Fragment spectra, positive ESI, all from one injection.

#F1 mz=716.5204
575.5007; 100% <C37H67O4+ loss of C2H8NO4P> / 716.5263; 86% <C39H75NO8P+ precursor> / 601.5175; 7% / 698.7007; 3% / 609.2601; 2%
Call: Level 3: PE 34:2 | C39H74NO8P | [M+H]+. Only the total of carbons and double bonds is known. Elutes at 533 s.

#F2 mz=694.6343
659.5973; 100% <C43H79O4+ loss of H2O + NH3> / 694.6331; 89% <C43H84NO5+ precursor> / 397.3675; 69% <C25H49O3+> / 579.5327; 55% <C37H71O4+ loss of C6H13NO> / 337.2733; 45% <C21H37O3+> /
677.6069; 8% <C43H81O5+ loss of NH3> / 423.3849; 7% <C27H51O3+> / 263.2372; 5% <C18H31O+> / 311.2579; 4% <C19H35O3+> / 339.2885; 2%
Call: Level 3: DG 18:2_22:0 | C43H80O5 | [M+NH4]+. Elutes at 540 s.

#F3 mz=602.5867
602.5855; 100% <C40H76NO2+ precursor> / 234.2204; 57% <C16H28N+> / 584.5780; 55% <C40H74NO+ loss of H2O> / 235.1971; 3% / 410.3933; 3% /
368.3845; 2% / 585.5190; 2% / 572.5927; 2% / 556.4330; 1%
Call: Best ion formula, uncertain: C40H76NO2+. Estimated probability 0.73. Elutes at 500 s.

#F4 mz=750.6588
493.4221; 100% <C31H57O4+> / 88.1127; 90% / 491.4102; 22% <C31H55O4+> / 519.4423; 6% <C33H59O4+> / 748.1593; 6% /
575.4953; 5%
Call: Composition C46H88NO6+; not identified further. Estimated probability 0.97. Elutes at 511 s.

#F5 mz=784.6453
784.6435; 100% <C49H86NO6+ precursor> / 543.4406; 39% <C35H59O4+> / 541.4226; 11% <C35H57O4+> / 643.6348; 9% <C44H83O2+ loss of C5H3NO4> / 767.6163; 7% <C49H83O6+ loss of NH3> /
465.3930; 5% <C29H53O4+> / 519.4402; 5% <C33H59O4+> / 545.4545; 4% <C35H61O4+> / 337.2728; 4% <C21H37O3+> / 487.3804; 3% <C31H51O4+> /
513.3948; 2% <C33H53O4+> / 184.0720; 2% / 489.3949; 2% <C31H53O4+> / 189.1629; 1% / 567.4401; 1% /
517.4265; 1% / 491.4117; 1% / 207.1729; 1%
Call: Lipid: TG 46:6 (C49H82O6, [M+NH4]+). Elutes at 538 s.

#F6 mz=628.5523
628.5499; 100% <C37H74NO6+ precursor> / 355.2840; 92% <C21H39O4+> / 551.5009; 37% <C35H67O4+ loss of C2H7NO2> / 383.3153; 4% / 239.2369; 4% /
523.4667; 3%
Call: Ion C37H74NO6+, likely [M+NH4]+ of C37H70O6; structure open. Likely class: Glycerolipids. Estimated probability 0.97. Elutes at 500 s.

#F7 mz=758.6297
758.6264; 100% <C47H84NO6+ precursor> / 517.4251; 77% <C33H57O4+> / 519.4404; 13% <C33H59O4+> / 311.2581; 12% <C19H35O3+> / 515.4100; 11% <C33H55O4+> /
487.3782; 10% <C31H51O4+> / 741.6032; 6% <C47H81O6+ loss of NH3> / 184.0727; 6% / 189.1628; 3% <C14H21+> / 617.6233; 3% /
207.1737; 2% / 281.2114; 2%
Call: [M+NH4]+ of TG 44:5, C47H80O6 (rule-based lipid annotation). Sum composition; the individual chains are not resolved. Elutes at 533 s.

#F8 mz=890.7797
890.7774; 100% <C55H104NO7+ precursor> / 575.5033; 69% <C37H67O4+> / 855.7391; 55% <C55H99O6+ loss of H2O + NH3> / 601.5203; 47% <C39H69O4+> / 573.4878; 47% <C37H65O4+> /
873.7542; 45% <C55H101O7+ loss of NH3> / 591.4877; 17% <C36H65NO5+•> / 619.5250; 15% <C39H71O5+> / 577.5112; 4% / 618.5198; 4% /
837.7354; 3% <C55H97O5+ loss of 2 H2O + NH3> / 339.2927; 3% / 311.2569; 3% <C19H35O3+> / 576.5055; 3% / 337.2735; 2% /
603.5283; 2% / 599.5074; 2% / 590.4977; 2%
Call: Composition C55H104NO7+; not identified further. Likely class: Glycerolipids. Estimated probability 0.98. Elutes at 542 s.

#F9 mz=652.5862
652.5804; 100% <C40H78NO5+ precursor> / 617.5470; 69% <C40H73O4+ loss of H2O + NH3> / 355.3205; 23% <C22H43O3+> / 339.2878; 20% <C21H39O3+> / 353.3012; 19% /
337.2718; 16% <C21H37O3+> / 635.5747; 8% / 635.5414; 6% / 353.2752; 5% / 381.2967; 5% /
575.5031; 5% <C37H67O4+ loss of C3H11NO> / 311.2604; 4% / 575.4760; 3% / 381.2781; 2% / 381.3107; 2% /
634.6119; 2% / 379.2844; 2% / 381.3491; 2%
Call: Fragments are those of a diacylglycerol. Mass fits DG 37:2, C40H74O5, as [M+NH4]+. Only the total of carbons and double bonds is known. Elutes at 500 s.

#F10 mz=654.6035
619.5657; 100% <C40H75O4+ loss of H2O + NH3> / 355.3212; 48% <C22H43O3+> / 339.2898; 42% <C21H39O3+> / 381.2951; 30% / 637.3104; 16% /
383.3534; 14% <C24H47O3+> / 577.5257; 10% / 311.2575; 10% <C19H35O3+> / 637.5636; 9% / 383.3066; 8% /
353.2657; 6% / 581.2188; 5% / 581.2526; 5% / 619.6289; 5% / 577.5037; 4% /
341.3053; 3% / 636.5507; 2% / 353.2935; 2%
Call: [M+NH4]+ of DG 18:1_19:0, C40H76O5 (rule-based lipid annotation). Elutes at 518 s.

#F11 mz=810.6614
810.6611; 100% <C51H88NO6+ precursor> / 567.4391; 14% <C37H59O4+> / 491.4085; 12% <C31H55O4+> / 569.4542; 7% <C37H61O4+> / 489.3932; 4% <C31H53O4+> /
793.6376; 4% <C51H85O6+ loss of NH3> / 283.2262; 3% <C17H31O3+> / 519.4401; 1% <C33H59O4+> / 285.2235; 1% / 595.4692; 1% <C39H63O4+> /
539.4061; 1% <C35H55O4+> / 669.6470; 1% / 551.4994; 1% <C35H67O4+> / 201.1626; 1% <C15H21+> / 267.2091; 1% <C20H27+> /
545.4573; 1% <C35H61O4+> / 465.3893; 1% / 311.2577; 1% <C19H35O3+>
Call: [M+NH4]+ of TG 48:7, C51H84O6 (rule-based lipid annotation). Sum composition; the individual chains are not resolved. Elutes at 548 s.

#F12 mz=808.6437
549.4831; 100% / 535.4351; 87% <C33H59O5+> / 537.4490; 43% <C33H61O5+> / 791.7764; 43% / 567.4393; 30% <C37H59O4+> /
521.4564; 28% <C33H61O4+> / 791.6760; 21% / 563.4668; 21% <C35H63O5+> / 489.3906; 14% <C31H53O4+> / 755.7551; 13% /
547.4717; 13% <C35H63O4+> / 551.4922; 13% / 737.7423; 12% / 577.5151; 11% <C37H69O4+> / 565.4767; 10% /
550.4824; 9% <C34H64NO4+> / 591.4996; 9% <C37H67O5+> / 773.7620; 8%
Call: Level 3: TG 48:8 | C51H82O6 | [M+NH4]+. Elutes at 536 s.

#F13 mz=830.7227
547.4691; 100% <C35H63O4+> / 573.4871; 76% <C37H65O4+> / 88.1129; 47% / 575.5013; 46% <C37H67O4+> / 813.6599; 25% /
545.4578; 22% <C35H61O4+> / 519.4377; 12% <C33H59O4+> / 559.4362; 12% <C35H59O5+> / 311.2575; 10% <C19H35O3+> / 574.4924; 10% /
549.4895; 8% <C35H65O4+> / 689.6393; 7% <C45H85O4+ loss of C7H11NO2> / 795.6622; 5% / 571.4846; 5% / 812.7139; 4% <C52H94NO5+ loss of H2O> /
521.4550; 4% <C33H61O4+> / 777.7592; 4% / 517.4342; 4%
Call: Composition C52H96NO6+; not identified further. Likely class: Glycerolipids. Estimated probability 0.95. Elutes at 548 s.

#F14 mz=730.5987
730.5942; 100% <C45H80NO6+ precursor> / 589.5851; 40% / 489.3949; 20% <C31H53O4+> / 184.0741; 8% / 487.3798; 8% <C31H51O4+> /
547.4708; 3% <C35H63O4+ loss of C10H17NO2> / 491.4032; 3% / 283.2287; 2% / 281.2153; 2% / 189.1649; 1% /
459.3467; 1%
Call: The ion is best explained as C45H80NO6+. Elutes at 513 s.

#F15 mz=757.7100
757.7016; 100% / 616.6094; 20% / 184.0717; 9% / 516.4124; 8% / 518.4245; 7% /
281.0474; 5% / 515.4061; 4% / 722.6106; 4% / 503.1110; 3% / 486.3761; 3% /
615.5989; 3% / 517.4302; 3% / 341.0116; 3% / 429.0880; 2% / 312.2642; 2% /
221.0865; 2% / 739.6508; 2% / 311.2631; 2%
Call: Not annotated. Elutes at 516 s.

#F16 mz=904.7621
904.7646; 100% <C55H102NO8+ precursor> / 869.7199; 25% <C55H97O7+ loss of H2O + NH3> / 575.5046; 15% <C37H67O4+> / 615.4944; 13% <C39H67O5+> / 587.4694; 13% <C37H63O5+> /
745.5965; 12% <C46H81O7+ loss of C9H21NO> / 851.7094; 4% <C55H95O6+ loss of 2 H2O + NH3> / 613.4788; 3% / 589.4856; 3% / 817.6614; 2% /
491.3728; 2% <C30H51O5+> / 887.7189; 2% / 277.2141; 2% <C18H29O2+> / 605.4720; 1% / 577.5139; 1% /
463.3432; 1% / 493.3887; 1% <C30H53O5+> / 465.3607; 1%
Call: Ion C55H102NO8+, likely [M+NH4]+ of C55H98O8; structure open. Likely class: Glycerolipids. Estimated probability 0.94. Elutes at 509 s.

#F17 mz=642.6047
607.5645; 100% <C39H75O4+ loss of H2O + NH3> / 642.6015; 24% <C39H80NO5+ precursor> / 341.3037; 16% <C21H41O3+> / 369.3344; 15% <C23H45O3+> / 313.2724; 13% <C19H37O3+> /
625.5728; 4%
Call: Best ion formula, uncertain: C39H80NO5+. Elutes at 531 s.

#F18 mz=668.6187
633.5811; 100% <C41H77O4+ loss of H2O + NH3> / 668.6168; 37% <C41H82NO5+ precursor> / 369.3366; 34% <C23H45O3+> / 339.2894; 31% <C21H39O3+> / 397.3672; 22% <C25H49O3+> /
311.2581; 17% <C19H35O3+> / 651.5884; 9% <C41H79O5+ loss of NH3>
Call: [M+NH4]+ of DG 38:1, C41H78O5 (rule-based lipid annotation). Sum composition; the individual chains are not resolved. Elutes at 535 s.

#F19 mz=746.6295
746.6280; 100% <C46H84NO6+ precursor> / 517.4247; 38% <C33H57O4+> / 505.4247; 27% <C32H57O4+> / 545.4545; 15% <C35H61O4+> / 605.5449; 12% /
503.4053; 11% / 311.2565; 9% <C19H35O3+> / 475.3760; 6% <C30H51O4+> / 449.3608; 3% <C28H49O4+> / 519.4374; 2% <C33H59O4+> /
729.6074; 2% / 547.4738; 1% / 337.2754; 1% / 365.2707; 1% / 491.4022; 1% /
281.2097; 1% / 489.3848; 1% / 711.5744; 1%
Call: Lipid: TG 43:4 (C46H80O6, [M+NH4]+). Elutes at 538 s.

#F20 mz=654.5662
381.2995; 100% <C23H41O4+> / 577.5186; 76% <C37H69O4+ loss of C2H7NO2> / 355.2845; 67% <C21H39O4+> / 654.5648; 56% <C39H76NO6+ precursor> / 353.2687; 11% <C21H37O4+> /
383.3153; 7% <C23H43O4+> / 265.2531; 7% <C18H33O+> / 637.5388; 4% / 239.2369; 3%
Call: Ion C39H76NO6+, likely [M+NH4]+ of C39H72O6; structure open. Likely class: Glycerolipids. Estimated probability 0.98. Elutes at 502 s.

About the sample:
Source: Aedes albopictus
Time: 11 days post-oviposition
Material: eggs
Method: QTOF positive mode
Treatment: short day photoperiod (8h light:16h dark), diapause
Study: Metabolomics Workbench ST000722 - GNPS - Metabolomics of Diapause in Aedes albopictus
